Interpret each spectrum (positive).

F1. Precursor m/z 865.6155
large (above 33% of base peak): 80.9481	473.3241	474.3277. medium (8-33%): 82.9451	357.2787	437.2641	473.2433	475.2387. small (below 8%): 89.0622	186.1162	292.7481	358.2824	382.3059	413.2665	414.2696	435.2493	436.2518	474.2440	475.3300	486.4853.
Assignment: Unassigned. RT = 300 s

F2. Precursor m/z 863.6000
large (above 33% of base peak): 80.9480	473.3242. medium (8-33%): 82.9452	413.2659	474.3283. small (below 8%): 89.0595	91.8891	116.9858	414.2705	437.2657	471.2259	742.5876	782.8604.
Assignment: Unassigned. RT = 302 s

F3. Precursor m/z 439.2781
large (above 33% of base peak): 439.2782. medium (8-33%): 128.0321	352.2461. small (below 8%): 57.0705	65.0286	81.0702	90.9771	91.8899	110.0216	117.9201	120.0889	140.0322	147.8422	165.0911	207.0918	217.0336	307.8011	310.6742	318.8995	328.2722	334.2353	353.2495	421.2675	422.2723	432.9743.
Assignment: Ion C21H40N2NaO6+, likely [M+Na]+ of C21H40N2O6; structure open. Estimated probability 0.95. RT = 307 s.
Peak assignments: 439.2782 C21H40N2NaO6+ (precursor); 421.2675 C21H38N2NaO5+; 352.2461 C18H35NNaO4+; 334.2353 C18H33NNaO3+; 165.0911 C10H13O2+; 140.0322 C4H7NNaO3+; 128.0321 C3H7NNaO3+; 110.0216 C3H5NNaO2+
Possible structures for C21H40N2O6 [M+Na]+ (probability): CCCCCCCCCCCCCC(O)CC(=O)NCC(=O)NC(CO)C(=O)O (in silico) (7%); CC(C)CCCCCCCCCCC(O)CC(=O)NCC(=O)NC(CO)C(=O)O (in silico) (5%); something else (88%)

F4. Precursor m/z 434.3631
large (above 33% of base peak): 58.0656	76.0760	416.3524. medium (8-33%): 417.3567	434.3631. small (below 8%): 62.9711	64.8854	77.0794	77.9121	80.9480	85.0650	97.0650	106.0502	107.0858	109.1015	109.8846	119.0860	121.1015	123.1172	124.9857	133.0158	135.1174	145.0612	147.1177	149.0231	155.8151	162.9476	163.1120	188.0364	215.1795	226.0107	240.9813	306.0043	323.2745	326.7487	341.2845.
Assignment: Ion C27H48NO3+, likely [M+H]+ of C27H47NO3; structure open. Likely class: Steroids and steroid derivatives. Estimated probability 0.92. RT = 307 s.
Peak assignments: 434.3631 C27H48NO3+ (precursor); 416.3524 C27H46NO2+; 323.2745 C24H35+; 215.1795 C16H23+; 149.0231 C8H5O3+; 135.1174 C10H15+; 123.1172 C9H15+; 121.1015 C9H13+; 119.0860 C9H11+; 107.0858 C8H11+; 106.0502 C3H8NO3+; 97.0650 C6H9O+; 76.0760 C3H10NO+; 58.0656 C3H8N+
Possible structures for C27H47NO3 [M+H]+ (probability): CC(CCC(=O)NCCCO)C1CCC2C3CCC4CC(O)CCC4(C)C3CCC12C (43%); something else (57%)

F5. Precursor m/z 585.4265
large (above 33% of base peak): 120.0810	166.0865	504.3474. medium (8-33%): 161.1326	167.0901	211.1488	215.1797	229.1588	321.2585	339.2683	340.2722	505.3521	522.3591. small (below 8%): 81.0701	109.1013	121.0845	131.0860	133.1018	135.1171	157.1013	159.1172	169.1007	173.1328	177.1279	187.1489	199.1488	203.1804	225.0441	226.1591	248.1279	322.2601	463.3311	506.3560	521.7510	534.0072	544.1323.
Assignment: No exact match. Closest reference: Phe-DCA, CC(CCC(=O)NC(Cc1ccccc1)C(=O)O)C1CCC2C3CCC4CC(O)CCC4(C)C3CC(O)C12C ([M+NH4]+ 557.3949), shifted by +28.0313 (+C2H4). Likely C35H53NO5, observed as [M+NH4]+. The formula is firmer than the structure. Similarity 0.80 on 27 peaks. RT = 310 s.
Peak assignments: 522.3591 C33H48NO4+; 504.3474 C33H46NO3+; 339.2683 C24H35O+; 321.2585 C24H33+; 248.1279 C14H18NO3+; 229.1588 C16H21O+; 215.1797 C16H23+; 211.1488 C16H19+; 203.1804 C15H23+; 199.1488 C15H19+; 187.1489 C14H19+; 177.1279 C12H17O+; 173.1328 C13H17+; 169.1007 C13H13+; 166.0865 C9H12NO2+; 161.1326 C12H17+; 159.1172 C12H15+; 157.1013 C12H13+; 135.1171 C10H15+; 133.1018 C10H13+; 131.0860 C10H11+; 120.0810 C8H10N+; 109.1013 C8H13+; 81.0701 C6H9+

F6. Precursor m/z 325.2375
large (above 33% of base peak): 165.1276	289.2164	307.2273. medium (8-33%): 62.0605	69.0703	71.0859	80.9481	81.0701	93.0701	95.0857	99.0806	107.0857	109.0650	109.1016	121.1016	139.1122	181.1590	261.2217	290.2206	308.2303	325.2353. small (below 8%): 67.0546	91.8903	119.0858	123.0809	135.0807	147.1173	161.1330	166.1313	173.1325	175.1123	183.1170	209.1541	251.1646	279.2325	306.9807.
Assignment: The ion is C19H33O4+. Estimated probability 1.00. RT = 316 s.
Peak assignments: 325.2353 C19H33O4+ (precursor); 307.2273 C19H31O3+; 289.2164 C19H29O2+; 279.2325 C18H31O2+; 261.2217 C18H29O+; 251.1646 C15H23O3+; 209.1541 C13H21O2+; 181.1590 C12H21O+; 175.1123 C12H15O+; 173.1325 C13H17+; 165.1276 C11H17O+; 161.1330 C12H17+; 147.1173 C11H15+; 139.1122 C9H15O+; 135.0807 C9H11O+; 123.0809 C8H11O+; 121.1016 C9H13+; 119.0858 C9H11+; 109.1016 C8H13+; 109.0650 C7H9O+; 107.0857 C8H11+; 99.0806 C6H11O+; 95.0857 C7H11+; 93.0701 C7H9+; 81.0701 C6H9+; 71.0859 C5H11+; 69.0703 C5H9+; 67.0546 C5H7+

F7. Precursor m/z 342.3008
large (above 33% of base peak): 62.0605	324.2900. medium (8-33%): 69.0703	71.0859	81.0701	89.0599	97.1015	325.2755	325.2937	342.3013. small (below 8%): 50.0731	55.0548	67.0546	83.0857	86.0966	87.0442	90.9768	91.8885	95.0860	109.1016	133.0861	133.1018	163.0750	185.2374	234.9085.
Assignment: The ion is C20H40NO3+. Estimated probability 1.00. RT = 316 s.
Peak assignments: 342.3013 C20H40NO3+ (precursor); 324.2900 C20H38NO2+; 133.1018 C10H13+; 109.1016 C8H13+; 97.1015 C7H13+; 95.0860 C7H11+; 87.0442 C4H7O2+; 86.0966 C5H12N+; 83.0857 C6H11+; 81.0701 C6H9+; 71.0859 C5H11+; 69.0703 C5H9+; 67.0546 C5H7+; 62.0605 C2H8NO+

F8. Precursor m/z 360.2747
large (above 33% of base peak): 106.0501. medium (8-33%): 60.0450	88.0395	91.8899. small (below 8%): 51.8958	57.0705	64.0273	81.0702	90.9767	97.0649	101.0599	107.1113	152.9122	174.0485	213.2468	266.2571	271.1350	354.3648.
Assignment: Ion C19H38NO5+, likely [M+H]+ of C19H37NO5; structure open. Estimated probability 0.95. RT = 319 s.
Peak assignments: 106.0501 C3H8NO3+; 101.0599 C5H9O2+; 97.0649 C6H9O+; 88.0395 C3H6NO2+; 81.0702 C6H9+; 60.0450 C2H6NO+; 57.0705 C4H9+

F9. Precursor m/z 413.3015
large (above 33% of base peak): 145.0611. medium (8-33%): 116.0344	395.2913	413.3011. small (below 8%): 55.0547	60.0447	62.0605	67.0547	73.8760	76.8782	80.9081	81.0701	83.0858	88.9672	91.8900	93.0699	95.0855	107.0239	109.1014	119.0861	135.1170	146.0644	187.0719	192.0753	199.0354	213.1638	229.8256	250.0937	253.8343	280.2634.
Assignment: Ion formula probably C22H41N2O5+. Another ion of the same compound would help confirm this. Estimated probability 0.63. RT = 321 s.
Peak assignments: 413.3011 C22H41N2O5+ (precursor); 395.2913 C22H39N2O4+; 145.0611 C5H9N2O3+; 119.0861 C9H11+; 116.0344 C4H6NO3+

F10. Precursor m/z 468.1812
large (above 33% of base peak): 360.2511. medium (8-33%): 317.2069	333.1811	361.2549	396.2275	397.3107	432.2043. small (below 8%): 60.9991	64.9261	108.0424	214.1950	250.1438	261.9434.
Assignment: Unknown. RT = 321 s

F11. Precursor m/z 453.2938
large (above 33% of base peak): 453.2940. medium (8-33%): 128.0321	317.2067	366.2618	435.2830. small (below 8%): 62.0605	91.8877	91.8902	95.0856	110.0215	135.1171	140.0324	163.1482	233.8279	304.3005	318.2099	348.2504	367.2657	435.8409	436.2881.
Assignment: Ion C22H42N2NaO6+, likely [M+Na]+ of C22H42N2O6; structure open. Estimated probability 0.92. RT = 323 s.
Peak assignments: 453.2940 C22H42N2NaO6+ (precursor); 435.2830 C22H40N2NaO5+; 366.2618 C19H37NNaO4+; 304.3005 C21H38N+; 163.1482 C12H19+; 140.0324 C4H7NNaO3+; 135.1171 C10H15+; 128.0321 C3H7NNaO3+; 110.0215 C3H5NNaO2+; 95.0856 C7H11+; 62.0605 C2H8NO+
Possible structures for C22H42N2O6 [M+Na]+ (probability): N-3-hydroxy-13-methyl-hexadecanoyl glycyl-serine, CC(C)CCCCCCCCCCCC(O)CC(=O)NCC(=O)NC(CO)C(=O)O (30%); CCCCCCCCCCCCCCC(O)CC(=O)NCC(=O)NC(CO)C(=O)O (in silico) (5%); something else (65%)

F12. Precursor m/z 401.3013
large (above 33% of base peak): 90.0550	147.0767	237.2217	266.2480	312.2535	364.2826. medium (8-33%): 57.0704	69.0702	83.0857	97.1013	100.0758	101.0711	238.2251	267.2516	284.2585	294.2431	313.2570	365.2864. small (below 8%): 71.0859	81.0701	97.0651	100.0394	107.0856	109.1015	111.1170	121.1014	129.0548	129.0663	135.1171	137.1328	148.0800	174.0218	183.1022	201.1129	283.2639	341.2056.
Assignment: Ion C21H41N2O5+, likely [M+H]+ of C21H40N2O5; structure open. Estimated probability 0.95. RT = 324 s.
Peak assignments: 312.2535 C18H34NO3+; 294.2431 C18H32NO2+; 284.2585 C17H34NO2+; 283.2639 C18H35O2+; 266.2480 C17H32NO+; 237.2217 C16H29O+; 201.1129 C10H17O4+; 183.1022 C10H15O3+; 147.0767 C5H11N2O3+; 137.1328 C10H17+; 135.1171 C10H15+; 129.0663 C5H9N2O2+; 129.0548 C6H9O3+; 121.1014 C9H13+; 111.1170 C8H15+; 109.1015 C8H13+; 107.0856 C8H11+; 101.0711 C4H9N2O+; 100.0758 C5H10NO+; 100.0394 C4H6NO2+; 97.1013 C7H13+; 97.0651 C6H9O+; 90.0550 C3H8NO2+; 83.0857 C6H11+; 81.0701 C6H9+; 71.0859 C5H11+; 69.0702 C5H9+; 57.0704 C4H9+
Possible structures for C21H40N2O5 [M+H]+ (probability): CCCCCCCCCCCCCC(O)CC(=O)NCC(=O)NC(C)C(=O)O (in silico) (14%); something else (86%)

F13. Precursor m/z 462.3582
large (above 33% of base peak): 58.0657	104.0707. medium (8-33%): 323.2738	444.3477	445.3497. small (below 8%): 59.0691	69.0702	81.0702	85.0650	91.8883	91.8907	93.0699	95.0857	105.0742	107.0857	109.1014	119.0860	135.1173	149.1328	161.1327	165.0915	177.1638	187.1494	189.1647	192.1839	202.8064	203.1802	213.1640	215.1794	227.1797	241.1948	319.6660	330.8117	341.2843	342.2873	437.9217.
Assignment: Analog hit: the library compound | CCC(C)C(NC(=O)CCC(C)C1CCC2C3CCC4CC(O)CCC4(C)C3CCC12C)C(=O)O | [M+H]+ | delta -28.0313 | -C2H4. Formula C28H47NO4, [M+H]+. The link is tentative. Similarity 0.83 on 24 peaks. RT = 325 s.
Peak assignments: 444.3477 C28H46NO3+; 341.2843 C24H37O+; 241.1948 C18H25+; 227.1797 C17H23+; 215.1794 C16H23+; 213.1640 C16H21+; 189.1647 C14H21+; 187.1494 C14H19+; 177.1638 C13H21+; 161.1327 C12H17+; 149.1328 C11H17+; 135.1173 C10H15+; 119.0860 C9H11+; 109.1014 C8H13+; 107.0857 C8H11+; 104.0707 C4H10NO2+; 95.0857 C7H11+; 93.0699 C7H9+; 85.0650 C5H9O+; 81.0702 C6H9+; 69.0702 C5H9+; 58.0657 C3H8N+

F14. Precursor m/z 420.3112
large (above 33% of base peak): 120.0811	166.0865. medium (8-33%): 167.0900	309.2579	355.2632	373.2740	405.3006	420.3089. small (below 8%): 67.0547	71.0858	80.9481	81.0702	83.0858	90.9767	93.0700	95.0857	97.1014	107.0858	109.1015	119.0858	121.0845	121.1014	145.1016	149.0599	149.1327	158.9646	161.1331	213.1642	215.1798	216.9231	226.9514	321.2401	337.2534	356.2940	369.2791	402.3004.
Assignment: Ion C25H42NO4+, likely [M+H]+ of C25H41NO4; structure open. Estimated probability 0.99. RT = 328 s.
Peak assignments: 420.3089 C25H42NO4+ (precursor); 402.3004 C25H40NO3+; 373.2740 C24H37O3+; 355.2632 C24H35O2+; 309.2579 C23H33+; 166.0865 C9H12NO2+; 120.0811 C8H10N+
Possible structures for C25H41NO4 [M+H]+ (probability): O=C(CCCCCCCCCCCCCCCO)NC(Cc1ccccc1)C(=O)O (in silico) (9%); 3-hydroxyhexadecanoyl phenylalanine, CCCCCCCCCCCCCC(O)CC(=O)NC(Cc1ccccc1)C(=O)O (in silico) (4%); CCCCCCCC(O)CCCCCCCC(=O)NC(Cc1ccccc1)C(=O)O (in silico) (4%); something else (83%)

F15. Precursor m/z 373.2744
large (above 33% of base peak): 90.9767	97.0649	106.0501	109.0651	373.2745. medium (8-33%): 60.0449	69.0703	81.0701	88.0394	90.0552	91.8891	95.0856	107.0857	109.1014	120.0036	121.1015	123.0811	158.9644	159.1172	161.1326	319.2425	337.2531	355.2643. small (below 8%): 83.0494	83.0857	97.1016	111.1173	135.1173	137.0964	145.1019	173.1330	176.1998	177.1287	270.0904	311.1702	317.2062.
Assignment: The ion is C24H37O3+. Estimated probability 0.98. RT = 331 s.
Peak assignments: 373.2745 C24H37O3+ (precursor); 355.2643 C24H35O2+; 337.2531 C24H33O+; 319.2425 C24H31+; 177.1287 C12H17O+; 173.1330 C13H17+; 161.1326 C12H17+; 159.1172 C12H15+; 145.1019 C11H13+; 137.0964 C9H13O+; 135.1173 C10H15+; 123.0811 C8H11O+; 121.1015 C9H13+; 111.1173 C8H15+; 109.1014 C8H13+; 109.0651 C7H9O+; 107.0857 C8H11+; 97.1016 C7H13+; 97.0649 C6H9O+; 95.0856 C7H11+; 83.0857 C6H11+; 83.0494 C5H7O+; 81.0701 C6H9+; 69.0703 C5H9+
Possible structures for C24H36O3 [M+H]+ (probability): CC(=O)OCC(C)C1CCC2C3CCC4=CC(=O)CCC4(C)C3CCC12C (10%); CCC1CCC2C3C(C)CC4=CC(=O)CCC4(C)C3C(OC(C)=O)CC12C (6%); CCC(OC(C)=O)C1CCC2C3CCC4=CC(=O)CCC4(C)C3CCC12C (4%); CC(C)(C)C(=O)OC1CCC2C3CCC4=CC(=O)CCC4(C)C3CCC12C (4%); something else (76%)

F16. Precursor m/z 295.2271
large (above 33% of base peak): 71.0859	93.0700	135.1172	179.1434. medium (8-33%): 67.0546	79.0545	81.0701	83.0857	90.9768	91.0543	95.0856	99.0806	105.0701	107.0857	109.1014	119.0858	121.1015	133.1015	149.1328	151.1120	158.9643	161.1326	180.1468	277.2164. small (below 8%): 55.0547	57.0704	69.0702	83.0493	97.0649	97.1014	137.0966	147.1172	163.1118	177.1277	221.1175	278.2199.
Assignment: [M+H]+ of FA 18:3;O, C18H30O3; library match, given at the level the spectrum supports. RT = 332 s.
Peak assignments: 277.2164 C18H29O2+; 179.1434 C12H19O+; 177.1277 C12H17O+; 163.1118 C11H15O+; 161.1326 C12H17+; 151.1120 C10H15O+; 149.1328 C11H17+; 147.1172 C11H15+; 137.0966 C9H13O+; 135.1172 C10H15+; 133.1015 C10H13+; 121.1015 C9H13+; 119.0858 C9H11+; 109.1014 C8H13+; 107.0857 C8H11+; 105.0701 C8H9+; 99.0806 C6H11O+; 97.1014 C7H13+; 97.0649 C6H9O+; 95.0856 C7H11+; 93.0700 C7H9+; 91.0543 C7H7+; 83.0857 C6H11+; 83.0493 C5H7O+; 81.0701 C6H9+; 79.0545 C6H7+; 71.0859 C5H11+; 69.0702 C5H9+; 67.0546 C5H7+; 55.0547 C4H7+

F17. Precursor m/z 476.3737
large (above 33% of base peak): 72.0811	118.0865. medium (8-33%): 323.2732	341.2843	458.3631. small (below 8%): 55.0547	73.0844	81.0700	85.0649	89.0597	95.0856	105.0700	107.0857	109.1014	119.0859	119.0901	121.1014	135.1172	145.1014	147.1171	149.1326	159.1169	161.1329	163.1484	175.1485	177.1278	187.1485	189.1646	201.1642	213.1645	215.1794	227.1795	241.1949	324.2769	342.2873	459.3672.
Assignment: Level 2: C29H49NO4 | [M+H]+ | CC(C)C(NC(=O)CCC(C)C1CCC2C3CCC4CC(O)CCC4(C)C3CCC12C)C(=O)O. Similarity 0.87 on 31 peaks. RT = 333 s.
Peak assignments: 458.3631 C29H48NO3+; 341.2843 C24H37O+; 227.1795 C17H23+; 215.1794 C16H23+; 213.1645 C16H21+; 201.1642 C15H21+; 189.1646 C14H21+; 187.1485 C14H19+; 177.1278 C12H17O+; 175.1485 C13H19+; 161.1329 C12H17+; 159.1169 C12H15+; 149.1326 C11H17+; 147.1171 C11H15+; 145.1014 C11H13+; 135.1172 C10H15+; 121.1014 C9H13+; 119.0859 C9H11+; 118.0865 C5H12NO2+ (piece *NC(C(=O)O)C(C)C); 109.1014 C8H13+; 107.0857 C8H11+; 105.0700 C8H9+; 95.0856 C7H11+; 85.0649 C5H9O+; 81.0700 C6H9+; 72.0811 C4H10N+ valine immonium; 55.0547 C4H7+

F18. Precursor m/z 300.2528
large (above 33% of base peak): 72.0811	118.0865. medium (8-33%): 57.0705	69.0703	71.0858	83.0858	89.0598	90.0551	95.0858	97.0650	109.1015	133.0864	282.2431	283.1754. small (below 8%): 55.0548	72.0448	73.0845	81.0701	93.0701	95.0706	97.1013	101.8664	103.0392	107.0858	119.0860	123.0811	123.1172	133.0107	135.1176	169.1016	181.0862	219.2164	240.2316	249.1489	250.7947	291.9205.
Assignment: Ion C17H34NO3+, likely [M+H]+ of C17H33NO3; structure open. Estimated probability 0.91. RT = 335 s.
Peak assignments: 282.2431 C17H32NO2+; 135.1176 C10H15+; 123.1172 C9H15+; 123.0811 C8H11O+; 119.0860 C9H11+; 118.0865 C5H12NO2+; 109.1015 C8H13+; 107.0858 C8H11+; 103.0392 C4H7O3+; 97.1013 C7H13+; 97.0650 C6H9O+; 95.0858 C7H11+; 93.0701 C7H9+; 90.0551 C3H8NO2+; 83.0858 C6H11+; 81.0701 C6H9+; 72.0811 C4H10N+; 72.0448 C3H6NO+; 71.0858 C5H11+; 69.0703 C5H9+; 57.0705 C4H9+; 55.0548 C4H7+
Possible structures for C17H33NO3 [M+H]+ (probability): 2-(dodecanoylamino)pentanoic acid, CCCCCCCCCCCC(=O)NC(CCC)C(=O)O (22%); Val-C12:0, CCCCCCCCCCCC(=O)NC(C(=O)O)C(C)C (13%); something else (65%)

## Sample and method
Sample origin: Homo sapiens
MS platform: Q Exactive
Preparation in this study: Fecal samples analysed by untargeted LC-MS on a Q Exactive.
Material: feces
Clinical group: inflammatory bowel disease
Data set: IBD Stool Samples Metabolomics
